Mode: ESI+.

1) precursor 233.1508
[56.050, 26] "C3H6N+"
[68.050, 19] "C4H6N+"
[70.065, 22] "C4H8N+"
[72.081, 36] "C4H10N+"
[74.060, 24]
[86.096, 100] "C5H12N+"
[95.060, 24] "C5H7N2+"
[109.076, 28] "C6H9N2+"
[110.072, 45] "C5H8N3+"
[112.087, 34] "C5H10N3+"
[122.071, 19] "C6H8N3+"
[124.087, 29] "C6H10N3+"
[136.087, 28] "C7H10N3+ (C4H7N3 lost)"
[148.087, 19] "C8H10N3+ (C3H7N3 lost)"
[149.082, 26] "C7H9N4+ (C4H8N2 lost)"
[150.103, 31] "C8H12N3+ (C3H5N3 lost)"
[151.098, 34] "C7H11N4+ (C4H6N2 lost)"
[175.098, 25] "C9H11N4+ (C2H6N2 lost)"
[190.109, 32] "C9H12N5+ (C2H5N lost)"
[192.125, 19] "C9H14N5+ (C2H3N lost)"
[216.125, 29] "C11H14N5+ (NH3 lost)"
[233.152, 100] "C11H17N6+ precursor"
Identity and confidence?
The ion is C11H17N6+. This ion alone may not settle the call. RT 4.2 min.

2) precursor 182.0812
[56.050, 2]
[70.065, 4]
[83.060, 3]
[91.054, 27] "C7H7+ (C2H5NO3 lost)"
[95.049, 11] "C6H7O+ (C3H5NO2 lost)"
[95.060, 4]
[97.076, 2]
[100.112, 2]
[109.076, 3]
[110.072, 2]
[112.087, 3]
[114.103, 3]
[119.049, 35] "C8H7O+ (CH5NO2 lost)"
[123.044, 46] "C7H7O2+ (C2H5NO lost)"
[123.092, 2]
[136.076, 100] "C8H10NO+ (CH2O2 lost)"
[147.044, 15] "C9H7O2+ (H2O + NH3 lost)"
[165.055, 39] "C9H9O3+ (NH3 lost)"
[165.113, 2]
[182.081, 4] "C9H12NO3+ precursor"
Which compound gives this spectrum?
The ion is C9H12NO3+. Likely class: Carboxylic acids and derivatives. RT 4.2 min.

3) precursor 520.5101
[56.050, 4] "C3H6N+"
[57.070, 3]
[67.054, 4] "C5H7+"
[69.070, 2]
[79.054, 3]
[81.070, 3]
[82.065, 18] "C5H8N+"
[93.070, 4] "C7H9+"
[95.085, 3]
[96.081, 5] "C6H10N+"
[104.107, 2]
[252.269, 9] "C17H34N+"
[264.269, 100] "C18H34N+"
[282.279, 11] "C18H36NO+"
[502.499, 2]
[520.508, 9] "C34H66NO2+ precursor"
What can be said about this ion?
ceramide; Cer 18:1;O2/16:0; C34H67NO3; [M+H-H2O]+. RT 4.2 min.

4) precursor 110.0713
[56.050, 1] "C3H6N+ (C2H2N2 lost)"
[68.050, 10] "C4H6N+ (CH2N2 lost)"
[69.045, 16] "C3H5N2+ (C2H3N lost)"
[77.999, 4]
[83.060, 5] "C4H7N2+ (HCN lost)"
[87.004, 8]
[93.045, 4] "C5H5N2+ (NH3 lost)"
[110.071, 100] "C5H8N3+ precursor"
Annotation?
The ion is C5H8N3+. RT 4.3 min.

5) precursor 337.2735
[55.055, 24] "C4H7+"
[57.034, 12] "C3H5O+"
[57.070, 3] "C4H9+"
[67.054, 47] "C5H7+"
[69.070, 27] "C5H9+"
[79.054, 10] "C6H7+"
[81.070, 49] "C6H9+"
[83.086, 11] "C6H11+"
[91.054, 8] "C7H7+"
[93.070, 13] "C7H9+"
[95.086, 38] "C7H11+"
[97.101, 5] "C7H13+"
[105.070, 4] "C8H9+"
[107.086, 8] "C8H11+"
[109.101, 15] "C8H13+"
[119.085, 5] "C9H11+"
[121.101, 8] "C9H13+"
[123.117, 4] "C9H15+"
[133.101, 4] "C10H13+"
[135.117, 3] "C10H15+"
[147.117, 4] "C11H15+"
[337.274, 100] "C21H37O3+ precursor"
What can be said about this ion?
The ion is C21H37O3+. RT 4.3 min.

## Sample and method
Sample origin: Mus musculus
Mass spectrometer: Q Exactive
Study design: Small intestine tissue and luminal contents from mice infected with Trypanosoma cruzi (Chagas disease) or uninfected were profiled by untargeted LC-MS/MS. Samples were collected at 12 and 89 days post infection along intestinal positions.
Sample: health: Chagas disease; treatment: Trypanosoma cruzi infection; method: C8 reverse phase, positive mode, Q Exactive ddMS2; material: small intestine tissue; setting: jejunum; distance from anus: 35 cm; time: 89 days post infection
Project: Mice GIMap Small-Intestine Positive
MassIVE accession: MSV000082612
